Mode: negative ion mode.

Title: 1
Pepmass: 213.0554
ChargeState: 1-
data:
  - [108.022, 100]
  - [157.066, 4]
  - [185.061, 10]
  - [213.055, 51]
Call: Ion C13H9O3-, likely [M-H]- of C13H10O3; structure open. Collision energy 27.5.
Annotated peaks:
- 213.055 = precursor
- 185.061 = C12H9O2- (loss of CO)
- 157.066 = C11H9O- (loss of C2O2)
- 108.022 = C6H4O2-•

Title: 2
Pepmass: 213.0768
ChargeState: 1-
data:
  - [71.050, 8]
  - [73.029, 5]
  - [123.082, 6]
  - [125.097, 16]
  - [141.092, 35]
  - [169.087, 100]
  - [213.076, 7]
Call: Composition C10H13O5-; not identified further. Collision energy 27.5.
Annotated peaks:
- 213.076 = precursor
- 169.087 = C9H13O3- (loss of CO2)
- 141.092 = C8H13O2- (loss of C2O3)
- 125.097 = C8H13O- (loss of C2O4)
- 123.082 = C8H11O- (loss of C2H2O4)
- 73.029 = C3H5O2- (loss of C7H8O3)
- 71.050 = C4H7O- (loss of C6H6O4)

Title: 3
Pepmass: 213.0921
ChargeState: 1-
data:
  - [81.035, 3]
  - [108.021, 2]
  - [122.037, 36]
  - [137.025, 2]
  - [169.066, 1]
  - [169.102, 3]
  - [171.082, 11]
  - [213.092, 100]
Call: Ion C14H13O2-, likely [M-H]- of C14H14O2; structure open. Collision energy 27.5.
Annotated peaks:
- 213.092 = precursor
- 171.082 = C12H11O- (loss of C2H2O)
- 169.102 = C13H13- (loss of CO2)
- 169.066 = C12H9O- (loss of C2H4O)
- 122.037 = C7H6O2-•
- 81.035 = C5H5O- (loss of C9H8O)
Candidates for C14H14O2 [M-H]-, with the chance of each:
- 0.48 Dihydropinosylvin, Oc1cc(O)cc(CCc2ccccc2)c1
- 0.07 6-methyl-4-(2-phenylethyl)pyran-2-one, Cc1cc(CCc2ccccc2)cc(=O)o1
- 0.45 something else

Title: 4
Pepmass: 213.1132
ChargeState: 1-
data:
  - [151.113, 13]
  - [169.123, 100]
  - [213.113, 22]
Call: Composition C11H17O4-; not identified further. Collision energy 27.5.
Annotated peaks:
- 213.113 = precursor
- 169.123 = C10H17O2- (loss of CO2)
- 151.113 = C10H15O- (loss of CH2O3)

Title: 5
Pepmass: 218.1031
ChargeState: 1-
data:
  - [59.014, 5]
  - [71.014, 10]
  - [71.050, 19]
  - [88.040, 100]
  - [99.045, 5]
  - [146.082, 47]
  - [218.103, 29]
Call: pantothenic acid, C9H17NO5, [M-H]-, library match (level 2). SMILES C(CNC(=O)C(O)C(C)(C)CO)C(=O)O. (Organic oxygen compounds / Organooxygen compounds). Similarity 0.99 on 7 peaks. Collision energy 27.5.
Annotated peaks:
- 218.103 = precursor
- 146.082 = C6H12NO3- (piece *NC(=O)C(O)C(C)(C)CO)
- 99.045 = C5H7O2- (loss of C4H9NO3)
- 88.040 = C3H6NO2- (loss of C6H10O3)
- 71.050 = C4H7O- (piece *C(C)(C)CO)
- 71.014 = C3H3O2- (loss of C6H13NO3)
- 59.014 = C2H3O2- acetate or sugar cross-ring ion

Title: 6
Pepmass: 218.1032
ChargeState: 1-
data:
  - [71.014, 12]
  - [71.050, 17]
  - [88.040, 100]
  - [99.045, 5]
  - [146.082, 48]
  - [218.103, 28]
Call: [M-H]- of pantothenic acid (C9H17NO5); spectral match. CC(C)(CO)C(O)C(=O)NCCC(=O)O. (Organooxygen compounds). Collision energy 27.5.
Annotated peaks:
- 218.103 = precursor
- 146.082 = C6H12NO3- (piece *NC(=O)C(O)C(C)(C)CO)
- 99.045 = C5H7O2- (loss of C4H9NO3)
- 88.040 = C3H6NO2- (loss of C6H10O3)
- 71.050 = C4H7O- (piece *C(C)(C)CO)
- 71.014 = C3H3O2- (loss of C6H13NO3)

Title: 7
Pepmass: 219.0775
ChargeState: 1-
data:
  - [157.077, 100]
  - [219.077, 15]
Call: Ion C11H11N2O3-, likely [M-H]- of C11H12N2O3; structure open. Collision energy 27.5.
Annotated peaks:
- 219.077 = precursor
- 157.077 = C10H9N2- (loss of CH2O3)
Candidates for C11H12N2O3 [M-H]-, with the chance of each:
- 0.30 O=C(O)C1CC2(O)c3ccccc3NC2N1
- 0.20 Oxindolylalanine, NC(CC1C(=O)Nc2ccccc21)C(=O)O
- 0.06 O=C(O)C1CC2c3ccccc3NOC2N1
- 0.44 something else

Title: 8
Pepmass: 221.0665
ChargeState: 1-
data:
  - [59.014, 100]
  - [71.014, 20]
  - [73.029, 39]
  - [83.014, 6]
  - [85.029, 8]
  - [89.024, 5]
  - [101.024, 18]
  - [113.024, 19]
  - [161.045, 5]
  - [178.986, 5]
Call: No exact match. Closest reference: Rhamnose, CC(O)C(O)C(O)C(O)C=O ([M+HCOO]- 209.0667), shifted by +12.0000 (+C). 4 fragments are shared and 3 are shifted. So [M+HCOO]- of C7H12O5. The formula is firmer than the structure. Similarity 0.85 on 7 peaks. Collision energy 27.5.
Annotated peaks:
- 113.024 = C5H5O3- (loss of C3H8O4)
- 101.024 = C4H5O3- (loss of C4H8O4)
- 89.024 = C3H5O3- (loss of C5H8O4)
- 85.029 = C4H5O2- (loss of C4H8O5)
- 83.014 = C4H3O2- (loss of C4H10O5)
- 73.029 = C3H5O2- (loss of C5H8O5)
- 71.014 = C3H3O2- (loss of C5H10O5)
- 59.014 = C2H3O2- (loss of C6H10O5)

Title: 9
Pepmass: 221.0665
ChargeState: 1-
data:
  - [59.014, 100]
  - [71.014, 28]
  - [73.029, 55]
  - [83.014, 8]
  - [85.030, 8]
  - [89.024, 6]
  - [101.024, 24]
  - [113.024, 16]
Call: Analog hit: Rhamnose | CC(O)C(O)C(O)C(O)C=O | [M+HCOO]- | delta +12.0000 | +C. 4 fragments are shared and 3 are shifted. Ion C8H13O7-, neutral C7H12O5. Treat the relationship as a lead only. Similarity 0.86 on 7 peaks. Collision energy 27.5.
Annotated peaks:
- 113.024 = C5H5O3- (loss of C3H8O4)
- 101.024 = C4H5O3- (loss of C4H8O4)
- 89.024 = C3H5O3- (loss of C5H8O4)
- 85.030 = C4H5O2- (loss of C4H8O5)
- 83.014 = C4H3O2- (loss of C4H10O5)
- 73.029 = C3H5O2- (loss of C5H8O5)
- 71.014 = C3H3O2- (loss of C5H10O5)
- 59.014 = C2H3O2- (loss of C6H10O5)

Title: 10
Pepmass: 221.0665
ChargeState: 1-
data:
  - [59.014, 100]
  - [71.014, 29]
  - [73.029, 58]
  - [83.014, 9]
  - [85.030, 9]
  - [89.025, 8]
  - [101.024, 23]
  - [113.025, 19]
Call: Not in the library, but it fragments like 2,3,4,5-tetrahydroxy-6-oxohexanoic acid (O=CC(O)C(O)C(O)C(O)C(=O)O) offset by +28.0313 = +C2H4. 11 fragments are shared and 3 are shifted. So [M-H]- of C8H14O7. The formula is firmer than the structure. Collision energy 27.5.
Annotated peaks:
- 113.025 = C5H5O3- (loss of C3H8O4)
- 101.024 = C4H5O3- (loss of C4H8O4)
- 89.025 = C3H5O3- (loss of C5H8O4)
- 85.030 = C4H5O2- (loss of C4H8O5)
- 83.014 = C4H3O2- (loss of C4H10O5)
- 73.029 = C3H5O2- (loss of C5H8O5)
- 71.014 = C3H3O2- (loss of C5H10O5)
- 59.014 = C2H3O2- (loss of C6H10O5)

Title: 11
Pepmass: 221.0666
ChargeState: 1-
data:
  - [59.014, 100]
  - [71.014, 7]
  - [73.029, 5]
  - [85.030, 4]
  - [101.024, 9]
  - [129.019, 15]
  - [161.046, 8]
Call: Level 3: related to the [M-H]- ion of Rhamnose, CC1OC(O)C(O)C(O)C1O, with +C2H2O2 (+58.0055 Da). 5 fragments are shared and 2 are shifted. Likely C8H14O7, observed as [M-H]-. The formula is firmer than the structure. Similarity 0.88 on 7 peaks. Collision energy 27.5.
Annotated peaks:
- 161.046 = C6H9O5- (loss of C2H4O2)
- 129.019 = C5H5O4- (loss of C3H8O3)
- 101.024 = C4H5O3- (loss of C4H8O4)
- 85.030 = C4H5O2- (loss of C4H8O5)
- 73.029 = C3H5O2- (loss of C5H8O5)
- 71.014 = C3H3O2- (loss of C5H10O5)
- 59.014 = C2H3O2- (loss of C6H10O5)

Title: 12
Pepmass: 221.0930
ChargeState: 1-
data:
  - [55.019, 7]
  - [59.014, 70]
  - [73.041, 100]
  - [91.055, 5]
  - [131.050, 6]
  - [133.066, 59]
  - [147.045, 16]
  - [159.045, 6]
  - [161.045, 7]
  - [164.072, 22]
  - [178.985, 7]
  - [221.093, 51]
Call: Composition C11H13N2O3-; not identified further. Likely class: Carboxylic acids and derivatives. Collision energy 27.5.
Annotated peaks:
- 221.093 = precursor
- 164.072 = C9H10NO2- (loss of C2H3NO)
- 159.045 = C10H7O2- (loss of CH6N2O)
- 147.045 = C9H7O2- (loss of C2H6N2O)
- 133.066 = C9H9O- (loss of C2H4N2O2)
- 131.050 = C9H7O- (loss of C2H6N2O2)
- 91.055 = C7H7- (loss of C4H6N2O3)
- 73.041 = C2H5N2O- (loss of C9H8O2)
- 59.014 = C2H3O2- (loss of C9H10N2O)
- 55.019 = C3H3O- (loss of C8H10N2O2)

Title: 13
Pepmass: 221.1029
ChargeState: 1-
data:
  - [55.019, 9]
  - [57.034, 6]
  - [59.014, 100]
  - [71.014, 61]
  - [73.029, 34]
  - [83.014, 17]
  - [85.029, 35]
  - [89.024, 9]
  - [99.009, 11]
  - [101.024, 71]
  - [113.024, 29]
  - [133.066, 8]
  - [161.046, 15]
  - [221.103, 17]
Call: Composition C9H17O6-; not identified further. Likely class: Organooxygen compounds. Collision energy 27.5.
Annotated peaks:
- 221.103 = precursor
- 161.046 = C6H9O5- (loss of C3H8O)
- 113.024 = C5H5O3- (loss of C4H12O3)
- 101.024 = C4H5O3- (loss of C5H12O3)
- 99.009 = C4H3O3- (loss of C5H14O3)
- 89.024 = C3H5O3- (loss of C6H12O3)
- 85.029 = C4H5O2- (loss of C5H12O4)
- 83.014 = C4H3O2- (loss of C5H14O4)
- 73.029 = C3H5O2- (loss of C6H12O4)
- 71.014 = C3H3O2- (loss of C6H14O4)
- 59.014 = C2H3O2- (loss of C7H14O4)
- 57.034 = C3H5O- (loss of C6H12O5)
- 55.019 = C3H3O- (loss of C6H14O5)

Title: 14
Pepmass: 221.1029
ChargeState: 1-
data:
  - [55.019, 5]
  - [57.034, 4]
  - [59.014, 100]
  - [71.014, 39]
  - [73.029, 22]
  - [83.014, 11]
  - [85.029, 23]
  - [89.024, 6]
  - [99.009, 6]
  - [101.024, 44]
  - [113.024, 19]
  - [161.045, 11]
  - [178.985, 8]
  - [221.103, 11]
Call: Composition C9H17O6-; not identified further. Likely class: Organooxygen compounds. Collision energy 27.5.
Annotated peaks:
- 221.103 = precursor
- 161.045 = C6H9O5- (loss of C3H8O)
- 113.024 = C5H5O3- (loss of C4H12O3)
- 101.024 = C4H5O3- (loss of C5H12O3)
- 99.009 = C4H3O3- (loss of C5H14O3)
- 89.024 = C3H5O3- (loss of C6H12O3)
- 85.029 = C4H5O2- (loss of C5H12O4)
- 83.014 = C4H3O2- (loss of C5H14O4)
- 73.029 = C3H5O2- (loss of C6H12O4)
- 71.014 = C3H3O2- (loss of C6H14O4)
- 59.014 = C2H3O2- (loss of C7H14O4)
- 57.034 = C3H5O- (loss of C6H12O5)
- 55.019 = C3H3O- (loss of C6H14O5)

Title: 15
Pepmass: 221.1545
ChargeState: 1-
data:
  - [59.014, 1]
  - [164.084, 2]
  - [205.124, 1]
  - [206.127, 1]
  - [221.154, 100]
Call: Ion C14H21O2-, likely [M-H]- of C14H22O2; structure open. Collision energy 27.5.
Annotated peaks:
- 221.154 = precursor
- 205.124 = C13H17O2- (loss of CH4)
- 164.084 = C10H12O2-•
- 59.014 = C2H3O2- (loss of C12H18)
Candidates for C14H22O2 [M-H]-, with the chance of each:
- 0.41 2,5-Di-tert-butylhydroquinone, CC(C)(C)c1cc(O)c(C(C)(C)C)cc1O
- 0.30 2,6-Di-tert-butylhydroquinone, CC(C)(C)c1cc(O)cc(C(C)(C)C)c1O
- 0.06 4,5-ditert-butylbenzene-1,2-diol, CC(C)(C)c1cc(O)c(O)cc1C(C)(C)C
- 0.23 something else

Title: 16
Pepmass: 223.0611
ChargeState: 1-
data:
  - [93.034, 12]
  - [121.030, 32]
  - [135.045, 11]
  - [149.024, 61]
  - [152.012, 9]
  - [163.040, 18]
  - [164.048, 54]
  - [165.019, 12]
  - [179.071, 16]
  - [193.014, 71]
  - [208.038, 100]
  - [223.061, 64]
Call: Putatively Sinapic acid (C11H12O5, [M-H]-): COc1cc(C=CC(=O)O)cc(OC)c1O. Compound class: Cinnamic acids and derivatives. Collision energy 27.5.
Annotated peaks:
- 223.061 = precursor
- 208.038 = C10H8O5-•
- 193.014 = C9H5O5- (loss of C2H6)
- 179.071 = C10H11O3- (loss of CO2)
- 165.019 = C8H5O4- (loss of C3H6O)
- 164.048 = C9H8O3-•
- 163.040 = C9H7O3- coumarate
- 149.024 = C8H5O3- (loss of C3H6O2)
- 135.045 = C8H7O2- (loss of C3H4O3)
- 121.030 = C7H5O2- (loss of C4H6O3)
- 93.034 = C6H5O- (loss of C5H6O4)

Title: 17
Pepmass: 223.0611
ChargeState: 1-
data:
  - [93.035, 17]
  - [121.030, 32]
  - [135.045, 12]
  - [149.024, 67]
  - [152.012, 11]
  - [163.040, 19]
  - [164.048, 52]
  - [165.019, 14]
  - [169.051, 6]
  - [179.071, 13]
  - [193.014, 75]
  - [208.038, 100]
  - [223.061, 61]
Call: [M-H]-, C11H12O5, COc1cc(C=CC(=O)O)cc(OC)c1O, Sinapic acid [level 2]. (Phenylpropanoids and polyketides > Cinnamic acids and derivatives). Collision energy 27.5.
Annotated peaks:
- 223.061 = precursor
- 208.038 = C10H8O5-•
- 193.014 = C9H5O5- (loss of C2H6)
- 179.071 = C10H11O3- (loss of CO2)
- 169.051 = C8H9O4- (loss of C3H2O)
- 165.019 = C8H5O4- (loss of C3H6O)
- 164.048 = C9H8O3-•
- 163.040 = C9H7O3- coumarate
- 152.012 = C7H4O4-•
- 149.024 = C8H5O3- (loss of C3H6O2)
- 135.045 = C8H7O2- (loss of C3H4O3)
- 121.030 = C7H5O2- (loss of C4H6O3)
- 93.035 = C6H5O- (loss of C5H6O4)

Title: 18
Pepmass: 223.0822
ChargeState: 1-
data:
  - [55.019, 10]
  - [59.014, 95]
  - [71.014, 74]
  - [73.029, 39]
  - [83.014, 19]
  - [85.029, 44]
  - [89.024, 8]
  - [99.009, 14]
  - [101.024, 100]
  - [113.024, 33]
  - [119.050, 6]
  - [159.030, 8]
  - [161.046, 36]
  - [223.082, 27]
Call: Composition C8H15O7-; not identified further. Likely class: Organooxygen compounds. Collision energy 27.5.
Annotated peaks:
- 223.082 = precursor
- 161.046 = C6H9O5- (loss of C2H6O2)
- 159.030 = C6H7O5- (loss of C2H8O2)
- 113.024 = C5H5O3- (loss of C3H10O4)
- 101.024 = C4H5O3- (loss of C4H10O4)
- 99.009 = C4H3O3- (loss of C4H12O4)
- 89.024 = C3H5O3- (loss of C5H10O4)
- 85.029 = C4H5O2- (loss of C4H10O5)
- 83.014 = C4H3O2- (loss of C4H12O5)
- 73.029 = C3H5O2- (loss of C5H10O5)
- 71.014 = C3H3O2- (loss of C5H12O5)
- 59.014 = C2H3O2- (loss of C6H12O5)
- 55.019 = C3H3O- (loss of C5H12O6)

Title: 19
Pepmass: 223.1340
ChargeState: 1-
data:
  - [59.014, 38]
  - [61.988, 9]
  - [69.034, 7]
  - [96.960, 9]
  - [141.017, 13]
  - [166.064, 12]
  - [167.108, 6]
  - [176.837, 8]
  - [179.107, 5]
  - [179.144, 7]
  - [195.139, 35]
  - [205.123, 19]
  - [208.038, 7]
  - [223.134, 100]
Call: Composition C13H19O3-; not identified further. Collision energy 27.5.
Annotated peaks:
- 223.134 = precursor
- 205.123 = C13H17O2- (loss of H2O)
- 195.139 = C12H19O2- (loss of CO)
- 179.144 = C12H19O- (loss of CO2)
- 179.107 = C11H15O2- (loss of C2H4O)
- 167.108 = C10H15O2- (loss of C3H4O)
- 166.064 = C9H10O3-•
- 69.034 = C4H5O- (loss of C9H14O2)
- 59.014 = C2H3O2- (loss of C11H16O)

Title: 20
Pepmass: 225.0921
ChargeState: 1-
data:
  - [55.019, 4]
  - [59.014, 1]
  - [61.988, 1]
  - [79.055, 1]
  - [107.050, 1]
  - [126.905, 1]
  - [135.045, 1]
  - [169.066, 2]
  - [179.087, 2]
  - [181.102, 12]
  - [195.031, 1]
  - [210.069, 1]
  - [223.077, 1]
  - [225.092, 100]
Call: Composition C15H13O2-; not identified further. Likely class: Stilbenes. Collision energy 27.5.
Annotated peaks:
- 225.092 = precursor
- 181.102 = C14H13- (loss of CO2)
- 179.087 = C14H11- (loss of CH2O2)
- 169.066 = C12H9O- (loss of C3H4O)
- 135.045 = C8H7O2- (loss of C7H6)
- 107.050 = C7H7O- (loss of C8H6O)
- 79.055 = C6H7- (loss of C9H6O2)
- 59.014 = C2H3O2- (loss of C13H10)
- 55.019 = C3H3O- (loss of C12H10O)

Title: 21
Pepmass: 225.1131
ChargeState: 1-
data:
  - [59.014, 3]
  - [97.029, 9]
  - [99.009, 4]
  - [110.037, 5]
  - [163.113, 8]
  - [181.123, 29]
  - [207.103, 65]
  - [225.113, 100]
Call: Level 3: related to the [M-H]- ion of 5-(4-methyl-5-oxo-2H-furan-3-yl)pentanoic acid, CC1=C(CCCCC(=O)O)COC1=O, with +C2H4 (+28.0313 Da). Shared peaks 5, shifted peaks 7. Formula C12H18O4, [M-H]-. The formula is firmer than the structure. Collision energy 27.5.
Annotated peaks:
- 225.113 = precursor
- 207.103 = C12H15O3- (loss of H2O)
- 181.123 = C11H17O2- (loss of CO2)
- 163.113 = C11H15O- (loss of CH2O3)
- 97.029 = C5H5O2- (loss of C7H12O2)
- 59.014 = C2H3O2- (loss of C10H14O2)

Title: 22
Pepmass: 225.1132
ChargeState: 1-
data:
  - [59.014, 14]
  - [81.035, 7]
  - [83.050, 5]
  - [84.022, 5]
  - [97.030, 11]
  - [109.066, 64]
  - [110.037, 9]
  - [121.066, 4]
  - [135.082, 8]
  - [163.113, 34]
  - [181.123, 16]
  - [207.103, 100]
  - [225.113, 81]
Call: Ion C12H17O4-, likely [M-H]- of C12H18O4; structure open. Collision energy 27.5.
Annotated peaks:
- 225.113 = precursor
- 207.103 = C12H15O3- (loss of H2O)
- 181.123 = C11H17O2- (loss of CO2)
- 163.113 = C11H15O- (loss of CH2O3)
- 135.082 = C9H11O- (loss of C3H6O3)
- 121.066 = C8H9O- (loss of C4H8O3)
- 109.066 = C7H9O- (loss of C5H8O3)
- 97.030 = C5H5O2- (loss of C7H12O2)
- 83.050 = C5H7O- (loss of C7H10O3)
- 81.035 = C5H5O- (loss of C7H12O3)
- 59.014 = C2H3O2- (loss of C10H14O2)
Candidates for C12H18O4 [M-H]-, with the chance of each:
- 0.16 7-(2-hydroxy-5-oxocyclopenten-1-yl)heptanoic acid, O=C(O)CCCCCCC1=C(O)CCC1=O
- 0.07 6-(2-formyl-5-oxocyclopentyl)hexanoic acid, O=CC1CCC(=O)C1CCCCCC(=O)O
- 0.03 7-(4-hydroxy-5-oxocyclopenten-1-yl)heptanoic acid, O=C(O)CCCCCCC1=CCC(O)C1=O
- 0.74 something else

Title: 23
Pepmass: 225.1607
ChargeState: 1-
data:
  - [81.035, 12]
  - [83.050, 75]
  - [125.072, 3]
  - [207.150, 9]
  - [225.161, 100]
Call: Ion C12H21N2O2-, likely [M-H]- of C12H22N2O2; structure open. Collision energy 27.5.
Annotated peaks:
- 225.161 = precursor
- 207.150 = C12H19N2O- (loss of H2O)
- 125.072 = C6H9N2O- (loss of C6H12O)
- 83.050 = C5H7O- (loss of C7H14N2O)
- 81.035 = C5H5O- (loss of C7H16N2O)

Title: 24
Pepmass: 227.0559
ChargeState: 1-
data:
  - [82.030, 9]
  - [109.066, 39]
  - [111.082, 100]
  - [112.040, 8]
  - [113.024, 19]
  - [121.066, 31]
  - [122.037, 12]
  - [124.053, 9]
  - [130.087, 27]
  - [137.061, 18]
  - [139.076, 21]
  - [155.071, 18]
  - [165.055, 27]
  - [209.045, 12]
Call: Ion C10H11O6-, likely [M-H]- of C10H12O6; structure open. Collision energy 27.5.
Annotated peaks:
- 209.045 = C10H9O5- (loss of H2O)
- 165.055 = C9H9O3- (loss of CH2O3)
- 155.071 = C8H11O3- (loss of C2O3)
- 139.076 = C8H11O2- (loss of C2O4)
- 137.061 = C8H9O2- (loss of C2H2O4)
- 122.037 = C7H6O2-•
- 121.066 = C8H9O- (loss of C2H2O5)
- 113.024 = C5H5O3- (loss of C5H6O3)
- 111.082 = C7H11O- (loss of C3O5)
- 109.066 = C7H9O- (loss of C3H2O5)

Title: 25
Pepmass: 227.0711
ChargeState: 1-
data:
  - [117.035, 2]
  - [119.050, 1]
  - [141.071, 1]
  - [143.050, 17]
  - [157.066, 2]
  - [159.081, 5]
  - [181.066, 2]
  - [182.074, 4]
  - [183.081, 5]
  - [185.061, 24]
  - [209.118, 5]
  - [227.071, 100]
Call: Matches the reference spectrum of Resveratrol. Formula C14H12O3, ion [M-H]-, structure Oc1ccc(C=Cc2cc(O)cc(O)c2)cc1. Compound class: Phenylpropanoids and polyketides > Stilbenes. Collision energy 27.5.
Annotated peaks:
- 227.071 = precursor
- 185.061 = C12H9O2- (loss of C2H2O)
- 183.081 = C13H11O- (loss of CO2)
- 182.074 = C13H10O-•
- 181.066 = C13H9O- (loss of CH2O2)
- 157.066 = C11H9O- (loss of C3H2O2)
- 143.050 = C10H7O- (loss of C4H4O2)
- 141.071 = C11H9- (loss of C3H2O3)
- 119.050 = C8H7O- (piece *C=Cc1ccc(O)cc1)
- 117.035 = C8H5O- (piece *C=Cc1ccc(O)cc1)

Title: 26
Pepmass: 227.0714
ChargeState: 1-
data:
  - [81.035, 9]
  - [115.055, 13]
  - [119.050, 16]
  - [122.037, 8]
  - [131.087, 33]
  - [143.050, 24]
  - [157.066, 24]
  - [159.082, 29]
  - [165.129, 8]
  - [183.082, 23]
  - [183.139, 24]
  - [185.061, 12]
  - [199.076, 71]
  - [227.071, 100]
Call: Composition C14H11O3-; not identified further. Collision energy 27.5.
Annotated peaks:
- 227.071 = precursor
- 199.076 = C13H11O2- (loss of CO)
- 185.061 = C12H9O2- (loss of C2H2O)
- 183.082 = C13H11O- (loss of CO2)
- 157.066 = C11H9O- (loss of C3H2O2)
- 143.050 = C10H7O- (loss of C4H4O2)
- 122.037 = C7H6O2-•
- 119.050 = C8H7O- (loss of C6H4O2)
- 115.055 = C9H7- (loss of C5H4O3)
- 81.035 = C5H5O- (loss of C9H6O2)

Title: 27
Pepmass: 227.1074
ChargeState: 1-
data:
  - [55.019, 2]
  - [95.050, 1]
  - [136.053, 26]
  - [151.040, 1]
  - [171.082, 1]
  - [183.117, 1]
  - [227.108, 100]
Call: Composition C15H15O2-; not identified further. Collision energy 27.5.
Annotated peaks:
- 227.108 = precursor
- 183.117 = C14H15- (loss of CO2)
- 171.082 = C12H11O- (loss of C3H4O)
- 136.053 = C8H8O2-•
- 95.050 = C6H7O- (loss of C9H8O)
- 55.019 = C3H3O- (loss of C12H12O)

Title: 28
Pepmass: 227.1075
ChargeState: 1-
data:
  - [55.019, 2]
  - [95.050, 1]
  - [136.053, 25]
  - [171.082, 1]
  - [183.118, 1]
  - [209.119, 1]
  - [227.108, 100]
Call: Composition C15H15O2-; not identified further. Likely class: Stilbenes. Collision energy 27.5.
Annotated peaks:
- 227.108 = precursor
- 183.118 = C14H15- (loss of CO2)
- 171.082 = C12H11O- (loss of C3H4O)
- 136.053 = C8H8O2-•
- 95.050 = C6H7O- (loss of C9H8O)
- 55.019 = C3H3O- (loss of C12H12O)

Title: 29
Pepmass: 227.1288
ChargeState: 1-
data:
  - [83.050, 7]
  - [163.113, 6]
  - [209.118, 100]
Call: Composition C12H19O4-; not identified further. Collision energy 27.5.
Annotated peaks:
- 209.118 = C12H17O3- (loss of H2O)
- 163.113 = C11H15O- (loss of CH2O2 + H2O)
- 83.050 = C5H7O- (loss of C7H12O3)

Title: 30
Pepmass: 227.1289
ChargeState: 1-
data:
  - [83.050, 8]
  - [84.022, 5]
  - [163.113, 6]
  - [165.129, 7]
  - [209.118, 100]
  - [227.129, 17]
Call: Composition C12H19O4-; not identified further. Collision energy 27.5.
Annotated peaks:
- 227.129 = precursor
- 209.118 = C12H17O3- (loss of H2O)
- 165.129 = C11H17O- (loss of CH2O3)
- 163.113 = C11H15O- (loss of CH2O2 + H2O)
- 83.050 = C5H7O- (loss of C7H12O3)

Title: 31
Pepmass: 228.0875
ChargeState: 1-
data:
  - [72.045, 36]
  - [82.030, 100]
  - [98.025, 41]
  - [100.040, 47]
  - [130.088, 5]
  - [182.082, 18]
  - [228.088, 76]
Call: Composition C10H14NO5-; not identified further. Collision energy 27.5.
Annotated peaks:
- 228.088 = precursor
- 182.082 = C9H12NO3- (loss of CH2O2)
- 130.088 = C6H12NO2- (loss of C4H2O3)
- 100.040 = C4H6NO2- (loss of C6H8O3)
- 98.025 = C4H4NO2- (loss of C6H10O3)
- 82.030 = C4H4NO- (loss of C6H10O4)
- 72.045 = C3H6NO- (loss of C7H8O4)

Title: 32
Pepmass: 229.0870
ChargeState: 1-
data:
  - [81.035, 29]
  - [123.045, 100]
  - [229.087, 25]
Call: Ion C14H13O3-, likely [M-H]- of C14H14O3; structure open. Collision energy 27.5.
Annotated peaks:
- 229.087 = precursor
- 123.045 = C7H7O2- (loss of C7H6O)
- 81.035 = C5H5O- (loss of C9H8O2)
Candidates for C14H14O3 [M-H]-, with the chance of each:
- 0.22 Dihydroresveratrol, Oc1ccc(CCc2cc(O)cc(O)c2)cc1
- 0.05 2-(3-hydroxy-5-methylphenoxy)-4-methylphenol, Cc1cc(O)cc(Oc2cc(C)ccc2O)c1
- 0.03 3-(5-hydroxy-2-methylphenoxy)-4-methylphenol, Cc1ccc(O)cc1Oc1cc(O)ccc1C
- 0.70 something else

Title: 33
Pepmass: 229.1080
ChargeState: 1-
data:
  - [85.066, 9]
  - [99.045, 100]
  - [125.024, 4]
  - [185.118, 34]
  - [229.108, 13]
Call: Ion C11H17O5-, likely [M-H]- of C11H18O5; structure open. Collision energy 27.5.
Annotated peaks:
- 229.108 = precursor
- 185.118 = C10H17O3- (loss of CO2)
- 125.024 = C6H5O3- (loss of C5H12O2)
- 99.045 = C5H7O2- (loss of C6H10O3)
- 85.066 = C5H9O- (loss of C6H8O4)

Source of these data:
Study organism: Stemona japonica
Acquired on: Q Exactive
Data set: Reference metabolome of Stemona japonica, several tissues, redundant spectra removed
